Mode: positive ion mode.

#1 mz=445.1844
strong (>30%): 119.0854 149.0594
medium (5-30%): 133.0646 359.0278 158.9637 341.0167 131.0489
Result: Ion C24H29O8+, likely [M+H]+ of C24H28O8; structure open. RT = 7.8 min.
Annotated peaks: 149.0594 C9H9O2+; 133.0646 C9H9O+; 131.0489 C9H7O+; 119.0854 C9H11+

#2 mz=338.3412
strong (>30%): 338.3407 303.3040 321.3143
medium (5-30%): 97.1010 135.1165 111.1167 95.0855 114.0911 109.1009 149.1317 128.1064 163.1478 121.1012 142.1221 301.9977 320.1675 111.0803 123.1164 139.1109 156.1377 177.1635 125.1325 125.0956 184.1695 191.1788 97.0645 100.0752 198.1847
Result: Ion C22H44NO+, likely [M+H]+ of C22H43NO; structure open. Likely class: Fatty Acyls. RT = 2.1 min.
Annotated peaks: 338.3407 precursor; 321.3143 C22H41O+ loss of NH3; 303.3040 C22H39+ loss of H2O + NH3; 198.1847 C12H24NO+; 184.1695 C11H22NO+; 177.1635 C13H21+; 163.1478 C12H19+; 156.1377 C9H18NO+; 149.1317 C11H17+; 142.1221 C8H16NO+; 139.1109 C9H15O+; 135.1165 C10H15+; 128.1064 C7H14NO+; 125.1325 C9H17+; 125.0956 C8H13O+; 123.1164 C9H15+; 121.1012 C9H13+; 114.0911 C6H12NO+; 111.1167 C8H15+; 111.0803 C7H11O+; 109.1009 C8H13+; 100.0752 C5H10NO+; 97.1010 C7H13+; 97.0645 C6H9O+; 95.0855 C7H11+

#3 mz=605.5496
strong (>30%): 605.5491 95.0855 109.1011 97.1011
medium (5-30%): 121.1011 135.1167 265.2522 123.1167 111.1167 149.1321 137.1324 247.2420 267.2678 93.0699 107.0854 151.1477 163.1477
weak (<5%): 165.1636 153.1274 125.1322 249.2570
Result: Composition C39H73O4+; not identified further. Likely class: Glycerolipids. RT = 12.3 min.
Annotated peaks: 605.5491 precursor; 267.2678 C18H35O+; 265.2522 C18H33O+; 249.2570 C18H33+; 247.2420 C18H31+; 165.1636 C12H21+; 163.1477 C12H19+; 153.1274 C10H17O+; 151.1477 C11H19+; 149.1321 C11H17+; 137.1324 C10H17+; 135.1167 C10H15+; 125.1322 C9H17+; 123.1167 C9H15+; 121.1011 C9H13+; 111.1167 C8H15+; 109.1011 C8H13+; 107.0854 C8H11+; 97.1011 C7H13+; 95.0855 C7H11+; 93.0699 C7H9+

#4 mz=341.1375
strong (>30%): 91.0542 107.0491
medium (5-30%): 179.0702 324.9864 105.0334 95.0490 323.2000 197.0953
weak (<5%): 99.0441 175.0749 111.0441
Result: Ion C20H21O5+, likely [M+H]+ of C20H20O5; structure open. RT = 10.3 min.
Annotated peaks: 197.0953 C14H13O+; 179.0702 C10H11O3+; 175.0749 C11H11O2+; 111.0441 C6H7O2+; 107.0491 C7H7O+; 105.0334 C7H5O+; 99.0441 C5H7O2+; 95.0490 C6H7O+; 91.0542 C7H7+

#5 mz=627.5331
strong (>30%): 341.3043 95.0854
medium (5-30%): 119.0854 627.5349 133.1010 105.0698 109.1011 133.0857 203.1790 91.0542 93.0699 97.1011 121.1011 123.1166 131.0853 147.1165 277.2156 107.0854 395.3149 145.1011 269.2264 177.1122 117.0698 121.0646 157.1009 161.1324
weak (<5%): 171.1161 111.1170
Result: Ion C41H71O4+, likely [M+H-H2O]+ of C41H72O5; structure open. Likely class: Glycerolipids. RT = 11.8 min.
Annotated peaks: 627.5349 precursor; 395.3149 C24H43O4+; 341.3043 C21H41O3+; 277.2156 C18H29O2+; 269.2264 C20H29+; 203.1790 C15H23+; 171.1161 C13H15+; 161.1324 C12H17+; 157.1009 C12H13+; 147.1165 C11H15+; 145.1011 C11H13+; 133.1010 C10H13+; 131.0853 C10H11+; 123.1166 C9H15+; 121.1011 C9H13+; 121.0646 C8H9O+; 119.0854 C9H11+; 117.0698 C9H9+; 111.1170 C8H15+; 109.1011 C8H13+; 107.0854 C8H11+; 105.0698 C8H9+; 97.1011 C7H13+; 95.0854 C7H11+; 93.0699 C7H9+; 91.0542 C7H7+

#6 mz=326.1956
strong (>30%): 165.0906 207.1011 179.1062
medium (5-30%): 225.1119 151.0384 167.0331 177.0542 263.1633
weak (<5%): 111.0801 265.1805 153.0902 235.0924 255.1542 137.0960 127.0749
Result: Composition C17H28NO5+; not identified further. RT = 10.2 min.
Annotated peaks: 265.1805 C16H25O3+ loss of CH3NO2; 263.1633 C16H23O3+ loss of CH5NO2; 225.1119 C12H17O4+; 207.1011 C12H15O3+; 179.1062 C11H15O2+; 177.0542 C10H9O3+; 167.0331 C8H7O4+; 165.0906 C10H13O2+; 153.0902 C9H13O2+; 151.0384 C8H7O3+; 137.0960 C9H13O+; 127.0749 C7H11O2+; 111.0801 C7H11O+

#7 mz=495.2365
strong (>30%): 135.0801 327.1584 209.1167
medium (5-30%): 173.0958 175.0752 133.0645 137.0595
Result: Ion C29H35O7+, likely [M+H]+ of C29H34O7; structure open. RT = 9.1 min.
Ranked candidates for C29H34O7 [M+H]+: CC(=O)c1ccc(OCC(O)COc2ccc(C(C)(C)c3ccc(OCC(O)CO)cc3)cc2)cc1 (in silico) 0.21; something else 0.79
Annotated peaks: 327.1584 C20H23O4+; 209.1167 C12H17O3+; 175.0752 C11H11O2+; 173.0958 C12H13O+; 137.0595 C8H9O2+; 135.0801 C9H11O+; 133.0645 C9H9O+

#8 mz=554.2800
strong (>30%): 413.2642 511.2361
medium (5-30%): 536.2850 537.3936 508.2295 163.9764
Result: Unassigned. RT = 17.6 min

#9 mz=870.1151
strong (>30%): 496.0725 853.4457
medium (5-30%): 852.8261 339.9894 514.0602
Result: Unassigned. RT = 17.4 min

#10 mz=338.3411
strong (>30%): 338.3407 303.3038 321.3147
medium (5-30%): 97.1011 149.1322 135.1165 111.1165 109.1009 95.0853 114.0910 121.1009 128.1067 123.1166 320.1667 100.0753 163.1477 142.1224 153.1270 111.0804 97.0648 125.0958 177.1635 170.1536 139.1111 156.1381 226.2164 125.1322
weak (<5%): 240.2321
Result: Ion C22H44NO+, likely [M+H]+ of C22H43NO; structure open. Likely class: Fatty Acyls. RT = 7.5 min.
Annotated peaks: 338.3407 precursor; 321.3147 C22H41O+ loss of NH3; 303.3038 C22H39+ loss of H2O + NH3; 240.2321 C15H30NO+ loss of C7H14; 226.2164 C14H28NO+; 177.1635 C13H21+; 170.1536 C10H20NO+; 163.1477 C12H19+; 156.1381 C9H18NO+; 153.1270 C10H17O+; 149.1322 C11H17+; 142.1224 C8H16NO+; 139.1111 C9H15O+; 135.1165 C10H15+; 128.1067 C7H14NO+; 125.1322 C9H17+; 125.0958 C8H13O+; 123.1166 C9H15+; 121.1009 C9H13+; 114.0910 C6H12NO+; 111.1165 C8H15+; 111.0804 C7H11O+; 109.1009 C8H13+; 100.0753 C5H10NO+; 97.1011 C7H13+; 97.0648 C6H9O+; 95.0853 C7H11+

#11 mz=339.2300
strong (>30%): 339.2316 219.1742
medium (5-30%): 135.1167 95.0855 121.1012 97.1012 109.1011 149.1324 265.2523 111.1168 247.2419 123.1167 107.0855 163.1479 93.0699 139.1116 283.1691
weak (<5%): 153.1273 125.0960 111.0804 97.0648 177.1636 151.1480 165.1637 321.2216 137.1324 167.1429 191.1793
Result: Composition C23H31O2+; not identified further. RT = 18.2 min.
Annotated peaks: 339.2316 precursor; 321.2216 C23H29O+ loss of H2O; 283.1691 C19H23O2+ loss of C4H8; 219.1742 C15H23O+; 191.1793 C14H23+; 177.1636 C13H21+; 167.1429 C11H19O+; 165.1637 C12H21+; 163.1479 C12H19+; 153.1273 C10H17O+; 151.1480 C11H19+; 149.1324 C11H17+; 139.1116 C9H15O+; 137.1324 C10H17+; 135.1167 C10H15+; 125.0960 C8H13O+; 123.1167 C9H15+; 121.1012 C9H13+; 111.1168 C8H15+; 111.0804 C7H11O+; 109.1011 C8H13+; 107.0855 C8H11+; 97.1012 C7H13+; 97.0648 C6H9O+; 95.0855 C7H11+; 93.0699 C7H9+

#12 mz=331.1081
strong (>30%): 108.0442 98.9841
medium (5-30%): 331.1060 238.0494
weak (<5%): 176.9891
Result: Ion C20H15N2O3+, likely [M+H]+ of C20H14N2O3; structure open. RT = 3.8 min.
Annotated peaks: 331.1060 precursor; 238.0494 C14H8NO3+ loss of C6H7N; 108.0442 C6H6NO+

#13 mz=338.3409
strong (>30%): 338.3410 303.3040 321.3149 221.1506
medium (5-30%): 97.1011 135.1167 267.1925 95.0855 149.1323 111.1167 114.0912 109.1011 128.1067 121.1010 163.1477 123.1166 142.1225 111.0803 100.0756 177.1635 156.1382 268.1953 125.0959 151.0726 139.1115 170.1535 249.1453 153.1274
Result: Ion C22H44NO+, likely [M+H]+ of C22H43NO; structure open. RT = 8.6 min.
Annotated peaks: 338.3410 precursor; 321.3149 C22H41O+ loss of NH3; 303.3040 C22H39+ loss of H2O + NH3; 177.1635 C13H21+; 170.1535 C10H20NO+; 163.1477 C12H19+; 156.1382 C9H18NO+; 153.1274 C10H17O+; 149.1323 C11H17+; 142.1225 C8H16NO+; 139.1115 C9H15O+; 135.1167 C10H15+; 128.1067 C7H14NO+; 125.0959 C8H13O+; 123.1166 C9H15+; 121.1010 C9H13+; 114.0912 C6H12NO+; 111.1167 C8H15+; 111.0803 C7H11O+; 109.1011 C8H13+; 100.0756 C5H10NO+; 97.1011 C7H13+; 95.0855 C7H11+

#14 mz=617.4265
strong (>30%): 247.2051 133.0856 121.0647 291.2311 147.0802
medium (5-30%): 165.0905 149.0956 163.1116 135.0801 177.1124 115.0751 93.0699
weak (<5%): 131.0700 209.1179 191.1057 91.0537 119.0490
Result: C33H60O10, [M+H]+: Nonoxynol-9 or an isomer (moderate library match). CCCCCCCCCc1ccc(OCCOCCOCCOCCOCCOCCOCCOCCOCCO)cc1. RT = 14.5 min.
Annotated peaks: 291.2311 C19H31O2+; 247.2051 C17H27O+; 177.1124 C8H17O4+; 165.0905 C10H13O2+; 149.0956 C10H13O+; 147.0802 C10H11O+; 133.0856 C6H13O3+; 121.0647 C8H9O+

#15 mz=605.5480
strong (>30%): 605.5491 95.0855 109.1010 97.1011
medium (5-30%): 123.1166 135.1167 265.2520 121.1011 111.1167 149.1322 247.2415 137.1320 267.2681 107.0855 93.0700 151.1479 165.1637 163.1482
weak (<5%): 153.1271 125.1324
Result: Ion C39H73O4+, likely [M+H-H2O]+ of C39H74O5; structure open. RT = 13.4 min.
Annotated peaks: 605.5491 precursor; 267.2681 C18H35O+; 265.2520 C18H33O+; 247.2415 C18H31+; 165.1637 C12H21+; 163.1482 C12H19+; 153.1271 C10H17O+; 151.1479 C11H19+; 149.1322 C11H17+; 137.1320 C10H17+; 135.1167 C10H15+; 125.1324 C9H17+; 123.1166 C9H15+; 121.1011 C9H13+; 111.1167 C8H15+; 109.1010 C8H13+; 107.0855 C8H11+; 97.1011 C7H13+; 95.0855 C7H11+; 93.0700 C7H9+

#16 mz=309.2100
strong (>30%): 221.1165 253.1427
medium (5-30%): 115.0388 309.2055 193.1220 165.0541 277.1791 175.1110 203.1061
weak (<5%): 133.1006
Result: Unassigned. RT = 12.4 min

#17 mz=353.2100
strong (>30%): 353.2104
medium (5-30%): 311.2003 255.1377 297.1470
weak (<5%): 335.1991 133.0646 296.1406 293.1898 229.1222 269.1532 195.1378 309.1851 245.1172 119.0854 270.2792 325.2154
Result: Composition C23H29O3+; not identified further. RT = 13.4 min.
Annotated peaks: 353.2104 precursor; 335.1991 C23H27O2+ loss of H2O; 325.2154 C22H29O2+ loss of CO; 311.2003 C21H27O2+ loss of C2H2O; 309.1851 C21H25O2+ loss of C2H4O; 297.1470 C19H21O3+ loss of C4H8; 296.1406 C19H20O3+•; 293.1898 C21H25O+ loss of C2H4O2; 269.1532 C18H21O2+ loss of C5H8O; 255.1377 C17H19O2+ loss of C6H10O; 245.1172 C15H17O3+; 229.1222 C15H17O2+; 195.1378 C12H19O2+; 133.0646 C9H9O+; 119.0854 C9H11+

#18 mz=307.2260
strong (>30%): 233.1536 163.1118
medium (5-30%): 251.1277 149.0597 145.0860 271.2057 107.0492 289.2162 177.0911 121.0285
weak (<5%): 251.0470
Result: Composition C19H31O3+; not identified further. RT = 12.0 min.
Annotated peaks: 289.2162 C19H29O2+ loss of H2O; 271.2057 C19H27O+ loss of 2 H2O; 233.1536 C15H21O2+ loss of C4H10O; 177.0911 C11H13O2+; 163.1118 C11H15O+; 149.0597 C9H9O2+; 145.0860 C7H13O3+; 121.0285 C7H5O2+; 107.0492 C7H7O+

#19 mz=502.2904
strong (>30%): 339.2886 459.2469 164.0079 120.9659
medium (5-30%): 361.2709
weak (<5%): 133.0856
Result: [M+Na]+ of C23H46NO7P. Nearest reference: LPE 18:1; the fit is partial. RT = 18.2 min.
Annotated peaks: 459.2469 C21H41NaO7P+ loss of C2H5N; 361.2709 C21H38NaO3+; 164.0079 C2H8NNaO4P+

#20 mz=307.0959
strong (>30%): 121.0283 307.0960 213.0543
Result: Ion C19H15O4+, likely [M+H]+ of C19H14O4; structure open. RT = 8.5 min.
Ranked candidates for C19H14O4 [M+H]+: O=C(c1ccc(O)cc1)c1ccc(O)cc1-c1ccc(O)cc1 0.16; [4-(4-hydroxyphenoxy)phenyl]-(4-hydroxyphenyl)methanone, O=C(c1ccc(O)cc1)c1ccc(Oc2ccc(O)cc2)cc1 0.04; something else 0.80
Annotated peaks: 307.0960 precursor; 213.0543 C13H9O3+ loss of C6H6O; 121.0283 C7H5O2+

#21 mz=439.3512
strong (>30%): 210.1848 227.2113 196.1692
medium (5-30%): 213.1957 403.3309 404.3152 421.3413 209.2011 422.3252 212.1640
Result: Composition C25H47N2O4+; not identified further. RT = 9.5 min.
Annotated peaks: 422.3252 C25H44NO4+ loss of NH3; 421.3413 C25H45N2O3+ loss of H2O; 404.3152 C25H42NO3+ loss of H2O + NH3; 403.3309 C25H43N2O2+ loss of 2 H2O; 227.2113 C13H27N2O+; 213.1957 C12H25N2O+; 212.1640 C12H22NO2+; 210.1848 C13H24NO+; 209.2011 C13H25N2+; 196.1692 C12H22NO+

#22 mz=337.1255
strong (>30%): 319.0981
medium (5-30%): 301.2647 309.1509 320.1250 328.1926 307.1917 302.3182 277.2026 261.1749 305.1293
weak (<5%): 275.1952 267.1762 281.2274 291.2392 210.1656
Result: Not annotated. RT = 4.8 min

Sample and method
Organism: Homo sapiens
MS platform: LTQ Orbitrap Velos
Preparation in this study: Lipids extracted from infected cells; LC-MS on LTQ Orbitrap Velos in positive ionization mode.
Sample: time: 12 h post-infection; treatment: icSARS-CoV infection; strain: 2B4; method: lipidomics, positive ionization, LTQ Orbitrap Velos; dose: MOI 5; material: cells
Study: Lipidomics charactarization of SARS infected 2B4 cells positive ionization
Tags: proteomics
